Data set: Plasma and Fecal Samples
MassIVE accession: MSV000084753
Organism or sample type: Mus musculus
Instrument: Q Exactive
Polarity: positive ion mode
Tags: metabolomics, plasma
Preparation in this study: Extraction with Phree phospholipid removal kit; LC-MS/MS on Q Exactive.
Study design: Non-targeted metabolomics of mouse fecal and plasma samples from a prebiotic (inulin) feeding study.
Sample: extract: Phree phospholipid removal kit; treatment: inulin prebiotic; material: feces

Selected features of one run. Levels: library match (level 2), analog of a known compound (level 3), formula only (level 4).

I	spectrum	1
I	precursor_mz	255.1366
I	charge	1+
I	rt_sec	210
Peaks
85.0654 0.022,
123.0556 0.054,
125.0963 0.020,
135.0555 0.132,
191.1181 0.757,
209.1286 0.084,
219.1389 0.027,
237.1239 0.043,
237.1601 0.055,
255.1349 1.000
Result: Unassigned.

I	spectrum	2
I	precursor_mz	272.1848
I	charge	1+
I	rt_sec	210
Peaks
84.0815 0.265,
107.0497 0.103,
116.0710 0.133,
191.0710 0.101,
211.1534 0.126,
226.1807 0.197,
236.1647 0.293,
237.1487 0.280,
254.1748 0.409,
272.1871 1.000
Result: Best ion formula, uncertain: C14H26NO4+. Confidence 0.80.
Peak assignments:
84.0815: C5H10N+ (loss of C9H16O4)
107.0497: C7H7O+ (loss of C7H19NO3)
116.0710: C5H10NO2+ (loss of C9H16O2)
226.1807: C13H24NO2+ (loss of CH2O2)
236.1647: C14H22NO2+ (loss of 2 H2O)
237.1487: C14H21O3+ (loss of H2O + NH3)
254.1748: C14H24NO3+ (loss of H2O)
272.1871: C14H26NO4+ (precursor)

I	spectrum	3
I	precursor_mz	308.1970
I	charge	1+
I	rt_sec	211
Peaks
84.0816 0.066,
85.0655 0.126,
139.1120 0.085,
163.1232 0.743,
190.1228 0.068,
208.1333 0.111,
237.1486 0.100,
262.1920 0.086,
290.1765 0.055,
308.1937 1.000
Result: No confident match or formula.

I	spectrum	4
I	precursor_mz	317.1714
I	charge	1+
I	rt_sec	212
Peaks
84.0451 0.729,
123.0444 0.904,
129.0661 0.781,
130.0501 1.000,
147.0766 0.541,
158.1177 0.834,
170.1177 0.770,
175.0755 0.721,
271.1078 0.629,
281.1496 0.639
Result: Likely formula C14H24N2O6 ([M+H]+, ion C14H25N2O6+). Class: Carboxylic acids and derivatives. Confidence 0.92.
Chance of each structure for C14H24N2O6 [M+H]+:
NC(=O)CCC(NC(=O)CCCCCCCC(=O)O)C(=O)O (in silico) (0.20)
not listed (0.80)
Peak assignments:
84.0451: C4H6NO+
123.0444: C7H7O2+ (loss of C7H18N2O4)
129.0661: C5H9N2O2+ (loss of C9H16O4)
130.0501: C5H8NO3+ (loss of C9H17NO3)
147.0766: C5H11N2O3+ (loss of C9H14O3)
158.1177: C8H16NO2+ (loss of C6H9NO4)
170.1177: C9H16NO2+ (loss of C5H9NO4)
175.0755: C11H11O2+ (loss of C3H14N2O4)
281.1496: C14H21N2O4+ (loss of 2 H2O)

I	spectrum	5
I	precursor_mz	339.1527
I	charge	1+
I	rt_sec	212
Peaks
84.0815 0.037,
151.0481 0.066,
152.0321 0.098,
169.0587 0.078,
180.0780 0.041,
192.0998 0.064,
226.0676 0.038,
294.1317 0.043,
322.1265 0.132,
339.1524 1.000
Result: Likely formula C14H24N2O6 ([M+Na]+, ion C14H24N2NaO6+). Class: Carboxylic acids and derivatives. Confidence 0.95.
Chance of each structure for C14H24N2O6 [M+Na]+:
NC(=O)CCC(NC(=O)CCCCCCCC(=O)O)C(=O)O (in silico) (0.15)
not listed (0.85)
Peak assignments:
84.0815: C5H10N+
151.0481: C5H8N2NaO2+ (loss of C9H16O4)
152.0321: C5H7NNaO3+ (loss of C9H17NO3)
169.0587: C5H10N2NaO3+ (loss of C9H14O3)
192.0998: C9H15NNaO2+ (loss of C5H9NO4)
294.1317: C13H21NNaO5+ (loss of CH3NO)
322.1265: C14H21NNaO6+ (loss of NH3)
339.1524: C14H24N2NaO6+ (precursor)

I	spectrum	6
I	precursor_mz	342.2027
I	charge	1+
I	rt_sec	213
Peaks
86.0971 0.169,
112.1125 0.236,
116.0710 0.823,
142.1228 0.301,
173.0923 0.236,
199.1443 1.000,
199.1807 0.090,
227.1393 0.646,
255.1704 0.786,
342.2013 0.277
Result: Likely formula C16H27N3O5 ([M+H]+, ion C16H28N3O5+). Confidence 0.77.
Peak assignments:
86.0971: C5H12N+
112.1125: C7H14N+
116.0710: C5H10NO2+
142.1228: C8H16NO+
173.0923: C7H13N2O3+ (loss of C9H15NO2)
199.1443: C10H19N2O2+ (loss of C6H9NO3)
199.1807: C11H23N2O+ (loss of C5H5NO4)
227.1393: C11H19N2O3+ (loss of C5H9NO2)
255.1704: C13H23N2O3+ (loss of C3H5NO2)
342.2013: C16H28N3O5+ (precursor)

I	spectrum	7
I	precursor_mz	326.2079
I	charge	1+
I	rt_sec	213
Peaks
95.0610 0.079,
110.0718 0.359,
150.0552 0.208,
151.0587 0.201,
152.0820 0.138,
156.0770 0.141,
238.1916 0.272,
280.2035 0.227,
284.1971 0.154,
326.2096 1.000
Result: Likely formula C16H27N3O4 ([M+H]+, ion C16H28N3O4+). Confidence 0.95.
Peak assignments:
95.0610: C5H7N2+
110.0718: C5H8N3+
150.0552: C8H8NO2+ (loss of C8H20N2O2)
152.0820: C7H10N3O+ (loss of C9H18O3)
156.0770: C6H10N3O2+ (loss of C10H18O2)
238.1916: C13H24N3O+ (loss of C3H4O3)
280.2035: C15H26N3O2+ (loss of CH2O2)
284.1971: C14H26N3O3+ (loss of C2H2O)
326.2096: C16H28N3O4+ (precursor)

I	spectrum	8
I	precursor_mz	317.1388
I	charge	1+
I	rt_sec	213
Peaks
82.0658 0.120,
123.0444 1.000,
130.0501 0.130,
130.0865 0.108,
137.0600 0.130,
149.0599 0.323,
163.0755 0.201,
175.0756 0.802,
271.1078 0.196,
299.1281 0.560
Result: Composition C18H21O5+; not identified further. Confidence 1.00.
Peak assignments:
123.0444: C7H7O2+ (loss of C11H14O3)
137.0600: C8H9O2+ (loss of C10H12O3)
149.0599: C9H9O2+ (loss of C9H12O3)
163.0755: C10H11O2+ (loss of C8H10O3)
175.0756: C11H11O2+ (loss of C7H10O3)
299.1281: C18H19O4+ (loss of H2O)

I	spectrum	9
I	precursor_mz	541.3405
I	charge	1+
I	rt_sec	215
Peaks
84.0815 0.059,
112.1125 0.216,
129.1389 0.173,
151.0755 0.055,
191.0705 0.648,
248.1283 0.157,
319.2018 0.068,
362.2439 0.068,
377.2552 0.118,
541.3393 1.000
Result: Likely formula C30H44N4O5 ([M+H]+, ion C30H45N4O5+). Confidence 0.90.
Peak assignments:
84.0815: C5H10N+
112.1125: C7H14N+
129.1389: C7H17N2+
151.0755: C9H11O2+
191.0705: C11H11O3+
248.1283: C14H18NO3+
319.2018: C18H27N2O3+
362.2439: C20H32N3O3+ (loss of C10H13NO2)
377.2552: C20H33N4O3+ (loss of C10H12O2)
541.3393: C30H45N4O5+ (precursor)

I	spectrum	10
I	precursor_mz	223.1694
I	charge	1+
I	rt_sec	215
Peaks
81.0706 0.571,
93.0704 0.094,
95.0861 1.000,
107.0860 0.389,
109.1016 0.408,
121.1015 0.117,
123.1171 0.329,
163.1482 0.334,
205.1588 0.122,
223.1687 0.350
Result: Composition C14H23O2+; not identified further. Confidence 1.00.
Peak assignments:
81.0706: C6H9+ (loss of C8H14O2)
93.0704: C7H9+ (loss of C7H14O2)
95.0861: C7H11+ (loss of C7H12O2)
107.0860: C8H11+ (loss of C6H12O2)
109.1016: C8H13+ (loss of C6H10O2)
123.1171: C9H15+ (loss of C5H8O2)
163.1482: C12H19+ (loss of C2H4O2)
205.1588: C14H21O+ (loss of H2O)
223.1687: C14H23O2+ (precursor)

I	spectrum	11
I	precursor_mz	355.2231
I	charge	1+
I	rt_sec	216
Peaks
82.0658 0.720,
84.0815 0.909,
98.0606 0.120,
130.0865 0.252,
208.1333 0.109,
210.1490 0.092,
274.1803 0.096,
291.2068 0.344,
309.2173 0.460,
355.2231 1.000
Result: Level 4: C18H30N2O5 | [M+H]+.
Peak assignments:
82.0658: C5H8N+
84.0815: C5H10N+
98.0606: C5H8NO+
130.0865: C6H12NO2+
208.1333: C12H18NO2+ (loss of C6H13NO3)
210.1490: C12H20NO2+ (loss of C6H11NO3)
274.1803: C17H24NO2+ (loss of CH7NO3)
291.2068: C17H27N2O2+ (loss of CH2O2 + H2O)
309.2173: C17H29N2O3+ (loss of CH2O2)
355.2231: C18H31N2O5+ (precursor)

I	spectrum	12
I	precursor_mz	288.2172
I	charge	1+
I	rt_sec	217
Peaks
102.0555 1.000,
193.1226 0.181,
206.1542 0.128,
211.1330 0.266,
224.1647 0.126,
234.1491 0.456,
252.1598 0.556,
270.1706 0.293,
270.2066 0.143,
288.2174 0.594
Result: Composition C15H30NO4+; not identified further. Confidence 0.92.
Peak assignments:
102.0555: C4H8NO2+ (loss of C11H22O2)
193.1226: C12H17O2+ (loss of C3H13NO2)
206.1542: C13H20NO+ (loss of C2H10O3)
211.1330: C12H19O3+ (loss of C3H11NO)
224.1647: C13H22NO2+ (loss of C2H8O2)
270.2066: C15H28NO3+ (loss of H2O)
288.2174: C15H30NO4+ (precursor)

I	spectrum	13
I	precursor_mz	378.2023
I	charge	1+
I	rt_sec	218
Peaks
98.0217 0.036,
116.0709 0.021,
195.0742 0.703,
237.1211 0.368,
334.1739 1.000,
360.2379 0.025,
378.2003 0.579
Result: No annotation.

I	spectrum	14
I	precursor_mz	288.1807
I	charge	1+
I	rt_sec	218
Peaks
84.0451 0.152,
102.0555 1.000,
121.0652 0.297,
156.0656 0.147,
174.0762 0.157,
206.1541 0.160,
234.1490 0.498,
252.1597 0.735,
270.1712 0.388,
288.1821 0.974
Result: Likely formula C14H25NO5 ([M+H]+, ion C14H26NO5+). Confidence 0.93.
Peak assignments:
84.0451: C4H6NO+
102.0555: C4H8NO2+ (loss of C10H18O3)
121.0652: C8H9O+ (loss of C6H17NO4)
156.0656: C7H10NO3+ (loss of C7H16O2)
174.0762: C7H12NO4+ (loss of C7H14O)
206.1541: C13H20NO+ (loss of CH6O4)
234.1490: C14H20NO2+ (loss of 3 H2O)
252.1597: C14H22NO3+ (loss of 2 H2O)
270.1712: C14H24NO4+ (loss of H2O)
288.1821: C14H26NO5+ (precursor)

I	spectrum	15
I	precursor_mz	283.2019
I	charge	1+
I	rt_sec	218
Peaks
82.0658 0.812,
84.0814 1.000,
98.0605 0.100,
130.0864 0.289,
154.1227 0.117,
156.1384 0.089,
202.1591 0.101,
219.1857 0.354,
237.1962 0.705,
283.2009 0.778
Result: Composition C15H27N2O3+; not identified further. Class: Carboxylic acids and derivatives. Confidence 0.96.
Peak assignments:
82.0658: C5H8N+
84.0814: C5H10N+ (loss of C10H17NO3)
98.0605: C5H8NO+ (loss of C10H19NO2)
130.0864: C6H12NO2+ (loss of C9H15NO)
154.1227: C9H16NO+ (loss of C6H11NO2)
156.1384: C9H18NO+ (loss of C6H9NO2)
202.1591: C14H20N+ (loss of CH7NO3)
219.1857: C14H23N2+ (loss of CH2O2 + H2O)
237.1962: C14H25N2O+ (loss of CH2O2)
283.2009: C15H27N2O3+ (precursor)

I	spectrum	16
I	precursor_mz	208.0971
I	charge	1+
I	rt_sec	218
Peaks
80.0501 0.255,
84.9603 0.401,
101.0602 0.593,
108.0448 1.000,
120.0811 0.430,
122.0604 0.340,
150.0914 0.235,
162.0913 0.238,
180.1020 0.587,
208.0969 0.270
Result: Composition C11H14NO3+; not identified further. Confidence 0.99.
Chance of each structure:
5-[2-formyl-5-(hydroxymethyl)pyrrol-1-yl]pentanoic acid, O=Cc1ccc(CO)n1CCCCC(=O)O as [M+H-H2O]+ (in silico) (0.06)
CC(C)C1C(=O)OCc2ccc(C=O)n21 as [M+H]+ (0.06)
CC(CC(=O)O)Cn1c(C=O)ccc1CO as [M+H-H2O]+ (in silico) (0.03)
not listed (0.85)
Peak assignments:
80.0501: C5H6N+ (loss of C6H8O3)
101.0602: C5H9O2+ (loss of C6H5NO)
108.0448: C6H6NO+ (loss of C5H8O2)
120.0811: C8H10N+ (loss of C3H4O3)
122.0604: C7H8NO+ (loss of C4H6O2)
150.0914: C9H12NO+ (loss of C2H2O2)
162.0913: C10H12NO+ (loss of CH2O2)
180.1020: C10H14NO2+ (loss of CO)
208.0969: C11H14NO3+ (precursor)

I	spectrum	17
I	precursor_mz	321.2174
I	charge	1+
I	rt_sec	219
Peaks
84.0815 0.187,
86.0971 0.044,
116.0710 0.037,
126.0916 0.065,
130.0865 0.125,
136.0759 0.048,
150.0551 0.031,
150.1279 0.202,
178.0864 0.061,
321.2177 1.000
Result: Likely formula C18H28N2O3 ([M+H]+, ion C18H29N2O3+). Class: Carboxylic acids and derivatives. Confidence 0.97.
Peak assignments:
84.0815: C5H10N+
86.0971: C5H12N+
116.0710: C5H10NO2+
126.0916: C7H12NO+ (loss of C11H17NO2)
130.0865: C6H12NO2+ (loss of C12H17NO)
136.0759: C8H10NO+ (loss of C10H19NO2)
150.0551: C8H8NO2+ (loss of C10H21NO)
150.1279: C10H16N+ (loss of C8H13NO3)
178.0864: C10H12NO2+ (loss of C8H17NO)
321.2177: C18H29N2O3+ (precursor)

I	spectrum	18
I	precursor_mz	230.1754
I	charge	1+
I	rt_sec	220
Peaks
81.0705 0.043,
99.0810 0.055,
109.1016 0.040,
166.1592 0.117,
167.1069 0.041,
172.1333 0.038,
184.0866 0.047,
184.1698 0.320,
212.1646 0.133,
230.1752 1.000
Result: Likely formula C12H23NO3 ([M+H]+, ion C12H24NO3+). Confidence 0.83.
Peak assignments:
81.0705: C6H9+ (loss of C6H15NO3)
99.0810: C6H11O+ (loss of C6H13NO2)
109.1016: C8H13+ (loss of C4H11NO3)
166.1592: C11H20N+ (loss of CH2O2 + H2O)
167.1069: C10H15O2+ (loss of C2H9NO)
172.1333: C9H18NO2+ (loss of C3H6O)
184.1698: C11H22NO+ (loss of CH2O2)
212.1646: C12H22NO2+ (loss of H2O)
230.1752: C12H24NO3+ (precursor)

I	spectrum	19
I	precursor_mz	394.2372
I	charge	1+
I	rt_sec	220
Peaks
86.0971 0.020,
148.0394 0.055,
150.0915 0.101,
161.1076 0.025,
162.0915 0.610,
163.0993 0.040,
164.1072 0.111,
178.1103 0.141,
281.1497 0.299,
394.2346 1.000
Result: Unknown.

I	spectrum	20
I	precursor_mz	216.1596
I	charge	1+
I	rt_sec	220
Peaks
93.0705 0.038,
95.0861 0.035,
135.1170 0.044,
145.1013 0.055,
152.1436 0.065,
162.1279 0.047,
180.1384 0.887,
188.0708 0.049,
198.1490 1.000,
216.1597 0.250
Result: Likely formula C11H21NO3 ([M+H]+, ion C11H22NO3+). Confidence 0.90.
Peak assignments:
135.1170: C10H15+ (loss of CH7NO3)
145.1013: C11H13+ (loss of H9NO3)
152.1436: C10H18N+ (loss of CH2O2 + H2O)
162.1279: C11H16N+ (loss of 3 H2O)
180.1384: C11H18NO+ (loss of 2 H2O)
198.1490: C11H20NO2+ (loss of H2O)
216.1597: C11H22NO3+ (precursor)

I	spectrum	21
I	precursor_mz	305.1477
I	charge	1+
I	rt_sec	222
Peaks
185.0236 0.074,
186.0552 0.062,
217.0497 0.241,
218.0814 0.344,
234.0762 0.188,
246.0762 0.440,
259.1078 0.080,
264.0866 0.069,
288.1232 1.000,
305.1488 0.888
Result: Likely formula C16H20N2O4 ([M+H]+, ion C16H21N2O4+). Class: Phenols. Confidence 0.96.
Chance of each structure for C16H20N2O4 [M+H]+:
COc1cc(C=C2CC(=O)N(CCCCN)C2=O)ccc1O (in silico) (0.12)
not listed (0.88)
Peak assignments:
186.0552: C11H8NO2+ (loss of C5H13NO2)
217.0497: C12H9O4+ (loss of C4H12N2)
218.0814: C12H12NO3+ (loss of C4H9NO)
234.0762: C12H12NO4+ (loss of C4H9N)
246.0762: C13H12NO4+ (loss of C3H9N)
259.1078: C14H15N2O3+ (loss of C2H6O)
288.1232: C16H18NO4+ (loss of NH3)
305.1488: C16H21N2O4+ (precursor)

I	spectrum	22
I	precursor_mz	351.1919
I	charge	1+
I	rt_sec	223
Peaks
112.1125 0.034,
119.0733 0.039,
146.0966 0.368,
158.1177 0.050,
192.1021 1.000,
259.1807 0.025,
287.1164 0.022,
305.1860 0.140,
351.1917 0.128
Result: Likely formula C18H26N2O5 ([M+H]+, ion C18H27N2O5+). Class: Carboxylic acids and derivatives. Confidence 0.98.
Chance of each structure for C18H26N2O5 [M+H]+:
CC(C)CC(NC(=O)C(C)NC(Cc1ccccc1)C(=O)O)C(=O)O (in silico) (0.07)
CCC(C)C(NC(=O)C(C)NC(Cc1ccccc1)C(=O)O)C(=O)O (in silico) (0.06)
not listed (0.87)
Peak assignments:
146.0966: C10H12N+
158.1177: C8H16NO2+ (loss of C10H11NO3)
192.1021: C11H14NO2+ (loss of C7H13NO3)
305.1860: C17H25N2O3+ (loss of CH2O2)
351.1917: C18H27N2O5+ (precursor)

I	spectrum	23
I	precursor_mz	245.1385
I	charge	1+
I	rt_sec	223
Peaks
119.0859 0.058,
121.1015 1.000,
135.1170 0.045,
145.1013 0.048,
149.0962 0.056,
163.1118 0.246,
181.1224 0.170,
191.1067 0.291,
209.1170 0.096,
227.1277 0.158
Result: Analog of Hydroxysebacic acid (O=C(O)CCCCCCC(O)CC(=O)O); mass difference +26.0157, +C2H2. That gives C12H20O5 ([M+H]+). The scaffold is a hypothesis.
Peak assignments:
119.0859: C9H11+ (loss of C3H10O5)
135.1170: C10H15+ (loss of C2H6O5)
145.1013: C11H13+ (loss of CH8O5)
149.0962: C10H13O+ (loss of C2H8O4)
163.1118: C11H15O+ (loss of CH6O4)
181.1224: C11H17O2+ (loss of CH2O2 + H2O)
191.1067: C12H15O2+ (loss of 3 H2O)
209.1170: C12H17O3+ (loss of 2 H2O)
227.1277: C12H19O4+ (loss of H2O)

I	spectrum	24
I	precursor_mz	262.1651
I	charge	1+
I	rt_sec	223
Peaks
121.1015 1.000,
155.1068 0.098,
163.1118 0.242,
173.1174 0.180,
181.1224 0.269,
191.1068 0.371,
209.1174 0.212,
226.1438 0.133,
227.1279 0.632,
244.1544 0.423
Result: Composition C12H24NO5+; not identified further. Confidence 1.00.
Peak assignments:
155.1068: C9H15O2+ (loss of C3H9NO3)
163.1118: C11H15O+ (loss of CH9NO4)
173.1174: C9H17O3+ (loss of C3H7NO2)
181.1224: C11H17O2+ (loss of CH7NO3)
191.1068: C12H15O2+ (loss of H9NO3)
209.1174: C12H17O3+ (loss of 2 H2O + NH3)
226.1438: C12H20NO3+ (loss of 2 H2O)
227.1279: C12H19O4+ (loss of H2O + NH3)
244.1544: C12H22NO4+ (loss of H2O)

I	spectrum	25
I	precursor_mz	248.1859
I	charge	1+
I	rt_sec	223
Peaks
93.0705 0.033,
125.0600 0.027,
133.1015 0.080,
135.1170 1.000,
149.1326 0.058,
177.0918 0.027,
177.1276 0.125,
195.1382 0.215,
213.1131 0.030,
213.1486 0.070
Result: Likely formula C12H22O4 ([M+NH4]+, ion C12H26NO4+). Confidence 0.98.
Peak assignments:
133.1015: C10H13+ (loss of C2H13NO4)
135.1170: C10H15+ (loss of C2H11NO4)
149.1326: C11H17+ (loss of CH9NO4)
177.1276: C12H17O+ (loss of H9NO3)
195.1382: C12H19O2+ (loss of 2 H2O + NH3)
213.1486: C12H21O3+ (loss of H2O + NH3)

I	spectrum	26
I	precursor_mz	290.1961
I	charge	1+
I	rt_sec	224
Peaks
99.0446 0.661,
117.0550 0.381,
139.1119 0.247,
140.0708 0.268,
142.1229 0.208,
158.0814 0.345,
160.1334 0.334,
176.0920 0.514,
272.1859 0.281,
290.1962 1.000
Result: Composition C14H28NO5+; not identified further. Confidence 0.95.
Peak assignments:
99.0446: C5H7O2+ (loss of C9H21NO3)
117.0550: C5H9O3+ (loss of C9H19NO2)
139.1119: C9H15O+ (loss of C5H13NO4)
140.0708: C7H10NO2+ (loss of C7H18O3)
142.1229: C8H16NO+ (loss of C6H12O4)
158.0814: C7H12NO3+ (loss of C7H16O2)
160.1334: C8H18NO2+ (loss of C6H10O3)
176.0920: C7H14NO4+ (loss of C7H14O)
272.1859: C14H26NO4+ (loss of H2O)
290.1962: C14H28NO5+ (precursor)

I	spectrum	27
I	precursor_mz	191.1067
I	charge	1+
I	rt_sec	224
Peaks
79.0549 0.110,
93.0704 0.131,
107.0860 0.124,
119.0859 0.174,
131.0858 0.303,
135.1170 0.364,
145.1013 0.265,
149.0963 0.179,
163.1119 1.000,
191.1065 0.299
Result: Composition C12H15O2+; not identified further. Confidence 1.00.
Peak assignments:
79.0549: C6H7+ (loss of C6H8O2)
93.0704: C7H9+ (loss of C5H6O2)
107.0860: C8H11+ (loss of C4H4O2)
119.0859: C9H11+ (loss of C3H4O2)
131.0858: C10H11+ (loss of C2H4O2)
135.1170: C10H15+ (loss of C2O2)
145.1013: C11H13+ (loss of CH2O2)
149.0963: C10H13O+ (loss of C2H2O)
163.1119: C11H15O+ (loss of CO)
191.1065: C12H15O2+ (precursor)

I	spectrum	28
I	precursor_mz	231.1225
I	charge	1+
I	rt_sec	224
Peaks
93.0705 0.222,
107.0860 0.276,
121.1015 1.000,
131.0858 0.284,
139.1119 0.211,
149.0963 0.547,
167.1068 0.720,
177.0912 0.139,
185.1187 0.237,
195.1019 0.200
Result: Likely formula C11H18O5 ([M+H]+, ion C11H19O5+). Confidence 0.74.
Peak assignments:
93.0705: C7H9+ (loss of C4H10O5)
107.0860: C8H11+ (loss of C3H8O5)
131.0858: C10H11+ (loss of CH8O5)
139.1119: C9H15O+ (loss of C2H4O4)
149.0963: C10H13O+ (loss of CH6O4)
167.1068: C10H15O2+ (loss of CH2O2 + H2O)
177.0912: C11H13O2+ (loss of 3 H2O)
195.1019: C11H15O3+ (loss of 2 H2O)

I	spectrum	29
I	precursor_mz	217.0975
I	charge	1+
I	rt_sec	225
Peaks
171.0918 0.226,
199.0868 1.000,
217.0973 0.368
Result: Likely formula C12H12N2O2 ([M+H]+, ion C12H13N2O2+). Confidence 0.92.
Chance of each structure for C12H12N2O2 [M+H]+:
1,2-dipyridin-2-ylethane-1,2-diol, OC(c1ccccn1)C(O)c1ccccn1 (0.12)
Caerulomycin F, COc1cc(CO)nc(-c2ccccn2)c1 (0.06)
not listed (0.82)
Peak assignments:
171.0918: C11H11N2+ (loss of CH2O2)
199.0868: C12H11N2O+ (loss of H2O)
217.0973: C12H13N2O2+ (precursor)

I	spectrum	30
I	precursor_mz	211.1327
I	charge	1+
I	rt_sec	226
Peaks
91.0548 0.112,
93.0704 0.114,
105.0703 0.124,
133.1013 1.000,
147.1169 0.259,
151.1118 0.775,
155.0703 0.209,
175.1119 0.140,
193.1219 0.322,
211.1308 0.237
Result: C12H18O3, seen as [M+H]+. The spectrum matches Jasmonic acid, C(C)C=CCC1C(=O)CCC1CC(=O)O (MSI level 2).
Peak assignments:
91.0548: C7H7+ (loss of C5H12O3)
93.0704: C7H9+ (loss of C5H10O3)
105.0703: C8H9+ (loss of C4H10O3)
133.1013: C10H13+ (loss of C2H6O3)
147.1169: C11H15+ (loss of CH2O2 + H2O)
151.1118: C10H15O+ from *C1CCC(=O)C1CC=CCC
155.0703: C8H11O3+ from *CC1C(=O)CCC1CC(=O)O
175.1119: C12H15O+ (loss of 2 H2O)
193.1219: C12H17O2+ (loss of H2O)
